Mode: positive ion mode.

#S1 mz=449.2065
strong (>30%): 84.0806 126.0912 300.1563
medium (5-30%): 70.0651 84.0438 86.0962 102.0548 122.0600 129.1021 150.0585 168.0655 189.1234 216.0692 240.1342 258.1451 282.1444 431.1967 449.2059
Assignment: Main product ions: 216.0692 C9H14NO3S+, 126.0912 C7H12NO+, 84.0806 C5H10N+. Likely formula C18H32N4O7S ([M+H]+, ion C18H33N4O7S+). It comes off at 2.5 min.
Chance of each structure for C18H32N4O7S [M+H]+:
  CSCCC(NC(=O)CCC(N)C(=O)NC(CCCCNC(C)=O)C(=O)O)C(=O)O (in silico), p=13%
  not listed, p=87%

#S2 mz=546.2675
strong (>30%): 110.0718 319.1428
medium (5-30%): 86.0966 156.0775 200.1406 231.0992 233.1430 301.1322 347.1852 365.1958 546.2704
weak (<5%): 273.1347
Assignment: Fragments: 273.1347 C14H17N4O2+, 231.0992 C10H11N6O+, 110.0718 C5H8N3+, 86.0966 C5H12N+. Likely formula C25H35N7O7 ([M+H]+, ion C25H36N7O7+). Class: Polypeptides. It comes off at 2.5 min.
Chance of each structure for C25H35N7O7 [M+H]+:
  CCC(C)C(NC(=O)C(N)CC(N)=O)C(=O)NC(Cc1cnc[nH]1)C(=O)NC(Cc1ccc(O)cc1)C(=O)O (in silico), p=8%
  CC(C)CC(NC(=O)C(N)CC(N)=O)C(=O)NC(Cc1cnc[nH]1)C(=O)NC(Cc1ccc(O)cc1)C(=O)O (in silico), p=5%
  not listed, p=87%

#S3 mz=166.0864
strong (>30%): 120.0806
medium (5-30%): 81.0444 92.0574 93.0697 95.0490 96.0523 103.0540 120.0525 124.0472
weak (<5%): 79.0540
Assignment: Peaks explained: 120.0806 C8H10N+, 103.0540 C8H7+, 95.0490 C6H7O+, 93.0697 C7H9+. Level 3: C9H11NO2 | [M+H]+ | Phenylalanine or isomer | NC(Cc1ccccc1)C(=O)O. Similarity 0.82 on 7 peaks. It comes off at 2.5 min.

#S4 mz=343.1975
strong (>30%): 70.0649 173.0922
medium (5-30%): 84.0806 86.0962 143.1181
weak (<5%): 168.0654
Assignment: Fragments: 173.0922 C7H13N2O3+, 143.1181 C7H15N2O+, 86.0962 C5H12N+, 70.0649 C4H8N+. Likely formula C15H26N4O5 ([M+H]+, ion C15H27N4O5+). It comes off at 2.6 min.
Chance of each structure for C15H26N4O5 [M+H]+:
  CC(C)CC(NC(=O)CN)C(=O)N1CCCC1C(=O)NCC(=O)O (in silico), p=9%
  CCC(C)C(NC(=O)CN)C(=O)N1CCCC1C(=O)NCC(=O)O (in silico), p=4%
  not listed, p=87%

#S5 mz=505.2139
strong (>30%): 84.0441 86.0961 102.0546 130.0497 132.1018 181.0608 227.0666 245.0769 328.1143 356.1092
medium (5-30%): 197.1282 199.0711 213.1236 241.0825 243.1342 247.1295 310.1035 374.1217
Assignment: Likely formula C20H32N4O11 ([M+H]+, ion C20H33N4O11+). Class: Polypeptides. It comes off at 2.6 min.

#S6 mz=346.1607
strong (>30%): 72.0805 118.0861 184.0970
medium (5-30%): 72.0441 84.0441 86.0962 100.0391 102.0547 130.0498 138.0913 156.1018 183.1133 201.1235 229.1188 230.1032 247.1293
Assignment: Fragments: 184.0970 C9H14NO3+, 118.0861 C5H12NO2+, 84.0441 C4H6NO+, 72.0805 C4H10N+. Likely formula C14H23N3O7 ([M+H]+, ion C14H24N3O7+). It comes off at 2.6 min.
Chance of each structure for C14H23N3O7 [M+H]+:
  CC(=O)NCC(=O)NC(CCC(=O)NC(C(=O)O)C(C)C)C(=O)O (in silico), p=11%
  not listed, p=89%

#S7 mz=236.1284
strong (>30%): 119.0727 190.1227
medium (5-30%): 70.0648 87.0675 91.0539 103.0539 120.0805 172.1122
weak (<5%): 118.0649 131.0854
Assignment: Main product ions: 190.1227 C12H16NO+, 91.0539 C7H7+. Likely formula C13H17NO3 ([M+H]+, ion C13H18NO3+). It comes off at 2.6 min.
Chance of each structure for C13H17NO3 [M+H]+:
  CC(=O)C(C)NC(Cc1ccccc1)C(=O)O (in silico), p=19%
  not listed, p=81%

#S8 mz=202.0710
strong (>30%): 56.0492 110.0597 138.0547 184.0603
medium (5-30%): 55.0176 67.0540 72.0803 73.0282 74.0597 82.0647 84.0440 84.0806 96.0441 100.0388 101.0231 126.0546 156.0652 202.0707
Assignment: Fragments: 184.0603 C8H10NO4+, 138.0547 C7H8NO2+, 126.0546 C6H8NO2+, 110.0597 C6H8NO+, 56.0492 C3H6N+, 55.0176 C3H3O+. Composition C8H12NO5+; not identified further. Class: Carboxylic acids and derivatives. It comes off at 2.6 min.

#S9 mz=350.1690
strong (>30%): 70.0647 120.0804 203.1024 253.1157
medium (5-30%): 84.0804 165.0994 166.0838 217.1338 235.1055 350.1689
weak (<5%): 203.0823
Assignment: Fragment formulas: 253.1157 C10H18N2NaO4+, 70.0647 C4H8N+. Likely formula C15H25N3O5 ([M+Na]+, ion C15H25N3NaO5+). It comes off at 2.6 min.
Chance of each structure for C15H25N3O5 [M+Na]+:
  CC(=O)NCCCCC(NC(C)=O)C(=O)N1CCCC1C(=O)O (in silico), p=15%
  not listed, p=85%

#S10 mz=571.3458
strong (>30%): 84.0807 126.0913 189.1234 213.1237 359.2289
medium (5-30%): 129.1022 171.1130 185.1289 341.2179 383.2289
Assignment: Assigned ions: 213.1237 C10H17N2O3+, 126.0913 C7H12NO+, 84.0807 C5H10N+. Likely formula C26H46N6O8 ([M+H]+, ion C26H47N6O8+). It comes off at 2.6 min.
Chance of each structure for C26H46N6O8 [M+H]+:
  CC(=O)NCCCCC(NC(=O)C(CCCCNC(C)=O)NC(=O)C(CCCCNC(C)=O)NC(C)=O)C(=O)O, p=49%
  2,6-bis(2,6-diacetamidohexanoylamino)hexanoic acid, CC(=O)NCCCCC(NC(C)=O)C(=O)NCCCCC(NC(=O)C(CCCCNC(C)=O)NC(C)=O)C(=O)O, p=6%
  not listed, p=45%

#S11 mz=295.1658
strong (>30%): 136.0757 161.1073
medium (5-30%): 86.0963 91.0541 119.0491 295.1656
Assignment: Fragments: 161.1073 C10H13N2+, 136.0757 C8H10NO+, 119.0491 C8H7O+, 86.0963 C5H12N+. H-Tyr-Leu-OH, CC(C)CC(NC(=O)C(N)Cc1ccc(O)cc1)C(=O)O or a close isomer (C15H22N2O4, [M+H]+). Class: Carboxylic acids and derivatives. It comes off at 2.7 min.
Chance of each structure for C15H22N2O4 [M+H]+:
  H-Tyr-Leu-OH, CC(C)CC(NC(=O)C(N)Cc1ccc(O)cc1)C(=O)O, p=39%
  H-Tyr-Ile-OH, CCC(C)C(NC(=O)C(N)Cc1ccc(O)cc1)C(=O)O, p=9%
  not listed, p=52%

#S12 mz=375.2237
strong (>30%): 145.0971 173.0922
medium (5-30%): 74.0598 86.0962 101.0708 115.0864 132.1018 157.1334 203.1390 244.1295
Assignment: Fragment formulas: 173.0922 C7H13N2O3+, 145.0971 C6H13N2O2+, 132.1018 C6H14NO2+. Likely formula C16H30N4O6 ([M+H]+, ion C16H31N4O6+). It comes off at 2.7 min.
Chance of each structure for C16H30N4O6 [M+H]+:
  CC(C)CC(NC(=O)C(C)NC(=O)C(C)NC(=O)C(N)C(C)O)C(=O)O (in silico), p=7%
  CCC(C)C(NC(=O)C(C)NC(=O)C(C)NC(=O)C(N)C(C)O)C(=O)O (in silico), p=4%
  CC(C)CC(NC(=O)C(C)NC(=O)C(N)C(C)O)C(=O)NC(C)C(=O)O, p=3%
  not listed, p=86%

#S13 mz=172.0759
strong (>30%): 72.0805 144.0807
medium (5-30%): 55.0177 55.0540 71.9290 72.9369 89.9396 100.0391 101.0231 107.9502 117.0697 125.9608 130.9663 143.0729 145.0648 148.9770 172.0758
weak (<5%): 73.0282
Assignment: Composition C11H10NO+; not identified further. This ion alone may not settle the call. It comes off at 2.7 min.

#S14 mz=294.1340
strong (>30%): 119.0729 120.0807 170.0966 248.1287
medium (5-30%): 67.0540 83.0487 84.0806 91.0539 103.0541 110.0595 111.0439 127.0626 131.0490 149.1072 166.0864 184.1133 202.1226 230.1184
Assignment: Likely formula C15H19NO5 ([M+H]+, ion C15H20NO5+). It comes off at 2.7 min.

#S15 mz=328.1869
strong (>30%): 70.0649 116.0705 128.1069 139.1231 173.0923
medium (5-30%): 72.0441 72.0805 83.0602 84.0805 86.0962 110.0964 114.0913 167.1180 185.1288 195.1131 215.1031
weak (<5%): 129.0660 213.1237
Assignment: Peaks explained: 173.0923 C7H13N2O3+, 139.1231 C8H15N2+, 128.1069 C7H14NO+, 116.0705 C5H10NO2+, 86.0962 C5H12N+, 70.0649 C4H8N+. Likely formula C15H25N3O5 ([M+H]+, ion C15H26N3O5+). It comes off at 2.7 min.

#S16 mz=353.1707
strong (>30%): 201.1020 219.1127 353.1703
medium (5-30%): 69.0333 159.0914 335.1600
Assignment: Fragments: 335.1600 C17H23N2O5+, 219.1127 C12H15N2O2+, 201.1020 C12H13N2O+. Likely formula C17H24N2O6 ([M+H]+, ion C17H25N2O6+). It comes off at 2.8 min.

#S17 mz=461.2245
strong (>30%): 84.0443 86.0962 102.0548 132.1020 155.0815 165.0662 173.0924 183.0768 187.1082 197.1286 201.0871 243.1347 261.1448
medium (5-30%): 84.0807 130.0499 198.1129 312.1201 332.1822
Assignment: Peaks explained: 197.1286 C10H17N2O2+, 155.0815 C7H11N2O2+, 132.1020 C6H14NO2+, 102.0548 C4H8NO2+, 86.0962 C5H12N+, 84.0443 C4H6NO+. Likely formula C19H32N4O9 ([M+H]+, ion C19H33N4O9+). It comes off at 2.8 min.

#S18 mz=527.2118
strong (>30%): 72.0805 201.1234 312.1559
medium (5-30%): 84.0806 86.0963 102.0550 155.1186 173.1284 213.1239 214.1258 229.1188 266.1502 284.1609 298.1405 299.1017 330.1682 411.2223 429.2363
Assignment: Assigned ions: 299.1017 C16H15N2O4+, 266.1502 C13H20N3O3+, 201.1234 C9H17N2O3+, 173.1284 C8H17N2O2+, 86.0963 C5H12N+, 72.0805 C4H10N+. Likely formula C19H35N4O11P ([M+H]+, ion C19H36N4O11P+). It comes off at 2.9 min.

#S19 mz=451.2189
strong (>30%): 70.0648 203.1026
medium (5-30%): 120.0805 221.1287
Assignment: Fragment formulas: 221.1287 C12H17N2O2+, 203.1026 C8H15N2O4+, 120.0805 C8H10N+, 70.0648 C4H8N+. Composition C21H31N4O7+; not identified further. It comes off at 2.9 min.

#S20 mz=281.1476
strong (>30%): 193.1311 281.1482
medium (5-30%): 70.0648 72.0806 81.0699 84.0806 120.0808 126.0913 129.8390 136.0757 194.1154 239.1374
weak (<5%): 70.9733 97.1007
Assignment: Fragment formulas: 194.1154 C9H17NNaO2+, 193.1311 C9H18N2NaO+, 136.0757 C8H10NO+, 120.0808 C8H10N+. Likely formula C12H22N2O4 ([M+Na]+, ion C12H22N2NaO4+). It comes off at 2.9 min.
Chance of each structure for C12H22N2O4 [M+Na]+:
  CCCC(=O)NCCCCC(NC(C)=O)C(=O)O (in silico), p=12%
  CC(=O)NCCCCCCC(NC(C)=O)C(=O)O (in silico), p=3%
  not listed, p=85%

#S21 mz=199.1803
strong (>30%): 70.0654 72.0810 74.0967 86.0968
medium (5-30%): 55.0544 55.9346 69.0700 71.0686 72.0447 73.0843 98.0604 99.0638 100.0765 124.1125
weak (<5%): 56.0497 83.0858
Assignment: Fragments: 86.0968 C5H12N+, 74.0967 C4H12N+, 72.0810 C4H10N+, 70.0654 C4H8N+, 69.0700 C5H9+, 55.0544 C4H7+. Composition C11H23N2O+; not identified further. It comes off at 2.9 min.

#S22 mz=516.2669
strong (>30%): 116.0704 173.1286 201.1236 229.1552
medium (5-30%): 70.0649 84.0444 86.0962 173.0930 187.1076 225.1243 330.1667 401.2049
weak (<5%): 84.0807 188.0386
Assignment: Fragment formulas: 229.1552 C11H21N2O3+, 201.1236 C9H17N2O3+, 173.1286 C8H17N2O2+, 116.0704 C5H10NO2+. Likely formula C22H37N5O9 ([M+H]+, ion C22H38N5O9+). It comes off at 2.9 min.

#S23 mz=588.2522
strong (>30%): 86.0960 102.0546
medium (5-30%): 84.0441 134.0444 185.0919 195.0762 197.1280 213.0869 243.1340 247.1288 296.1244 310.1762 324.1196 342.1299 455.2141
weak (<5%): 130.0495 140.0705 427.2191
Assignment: Fragment formulas: 342.1299 C14H20N3O7+, 324.1196 C14H18N3O6+, 247.1288 C10H19N2O5+, 102.0546 C4H8NO2+, 86.0960 C5H12N+, 84.0441 C4H6NO+. Likely formula C24H37N5O12 ([M+H]+, ion C24H38N5O12+). It comes off at 3.0 min.

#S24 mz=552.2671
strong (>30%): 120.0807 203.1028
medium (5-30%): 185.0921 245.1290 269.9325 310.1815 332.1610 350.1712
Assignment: Fragment formulas: 350.1712 C17H24N3O5+, 332.1610 C17H22N3O4+, 245.1290 C14H17N2O2+, 203.1028 C8H15N2O4+, 185.0921 C8H13N2O3+, 120.0807 C8H10N+. Likely formula C25H37N5O9 ([M+H]+, ion C25H38N5O9+). Class: Polypeptides. It comes off at 3.1 min.

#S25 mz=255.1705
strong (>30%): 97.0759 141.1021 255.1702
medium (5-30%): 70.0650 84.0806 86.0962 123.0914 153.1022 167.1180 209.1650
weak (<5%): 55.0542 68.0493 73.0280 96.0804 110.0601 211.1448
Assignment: Fragments: 141.1021 C7H13N2O+, 97.0759 C5H9N2+, 84.0806 C5H10N+, 70.0650 C4H8N+. Tentative composition C13H23N2O3+. It comes off at 3.1 min.

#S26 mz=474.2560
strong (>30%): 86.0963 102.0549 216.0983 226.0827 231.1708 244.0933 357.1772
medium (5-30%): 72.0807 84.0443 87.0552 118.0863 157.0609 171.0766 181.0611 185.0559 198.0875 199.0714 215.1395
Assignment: Peaks explained: 357.1772 C15H25N4O6+, 244.0933 C9H14N3O5+, 231.1708 C11H23N2O3+, 226.0827 C9H12N3O4+, 216.0983 C8H14N3O4+, 86.0963 C5H12N+. Likely formula C20H35N5O8 ([M+H]+, ion C20H36N5O8+). Class: Polypeptides. It comes off at 3.1 min.
Chance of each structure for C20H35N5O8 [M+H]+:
  CC(C)CC(NC(=O)C(CCC(=O)O)NC(=O)C(N)CC(N)=O)C(=O)NC(C(=O)O)C(C)C (in silico), p=10%
  CCC(C)C(NC(=O)C(CCC(=O)O)NC(=O)C(N)CC(N)=O)C(=O)NC(C(=O)O)C(C)C (in silico), p=3%
  not listed, p=87%

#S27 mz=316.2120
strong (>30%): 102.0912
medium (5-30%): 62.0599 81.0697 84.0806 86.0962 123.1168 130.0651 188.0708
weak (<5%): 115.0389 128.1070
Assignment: Fragment formulas: 123.1168 C9H15+, 102.0912 C5H12NO+, 86.0962 C5H12N+, 81.0697 C6H9+. Likely formula C16H29NO5 ([M+H]+, ion C16H30NO5+). Class: Fatty Acyls. It comes off at 3.1 min.
Chance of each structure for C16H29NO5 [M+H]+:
  COC(=O)CCC(=O)OCCN1C(C)(C)CC(O)CC1(C)C, p=10%
  CC1(C)CC(OC(=O)CCCC(=O)O)CC(C)(C)N1CCO (in silico), p=4%
  COC(=O)CCC(=O)OC1CC(C)(C)N(CCO)C(C)(C)C1 (in silico), p=4%
  not listed, p=82%

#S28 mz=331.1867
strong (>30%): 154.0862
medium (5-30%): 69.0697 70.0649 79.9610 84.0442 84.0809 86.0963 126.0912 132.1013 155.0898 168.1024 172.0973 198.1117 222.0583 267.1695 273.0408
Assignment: Fragments: 154.0862 C8H12NO2+, 126.0912 C7H12NO+, 86.0963 C5H12N+. Likely formula C15H26N2O6 ([M+H]+, ion C15H27N2O6+). It comes off at 3.1 min.

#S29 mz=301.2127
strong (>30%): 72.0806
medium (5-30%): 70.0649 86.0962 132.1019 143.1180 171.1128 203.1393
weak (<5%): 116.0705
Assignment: Fragments: 203.1393 C9H19N2O3+, 143.1180 C7H15N2O+, 132.1019 C6H14NO2+, 86.0962 C5H12N+, 72.0806 C4H10N+, 70.0649 C4H8N+. Likely formula C15H28N2O4 ([M+H]+, ion C15H29N2O4+). It comes off at 3.2 min.
Chance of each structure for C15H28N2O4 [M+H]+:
  CCCC(=O)NC(C(=O)NC(C(=O)O)C(C)C)C(C)CC, p=11%
  CCCC(=O)NC(C(=O)NC(C(=O)O)C(C)CC)C(C)C, p=10%
  not listed, p=79%

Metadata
Species: Amycolatopsis japonicum
MS platform: Orbitrap ID-X
Preparation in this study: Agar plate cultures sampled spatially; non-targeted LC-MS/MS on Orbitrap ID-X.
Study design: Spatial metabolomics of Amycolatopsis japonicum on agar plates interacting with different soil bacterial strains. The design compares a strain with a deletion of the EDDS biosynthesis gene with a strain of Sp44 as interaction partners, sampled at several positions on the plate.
Genotype: EDDS gene deletion mutant
Setting: agar plate
Data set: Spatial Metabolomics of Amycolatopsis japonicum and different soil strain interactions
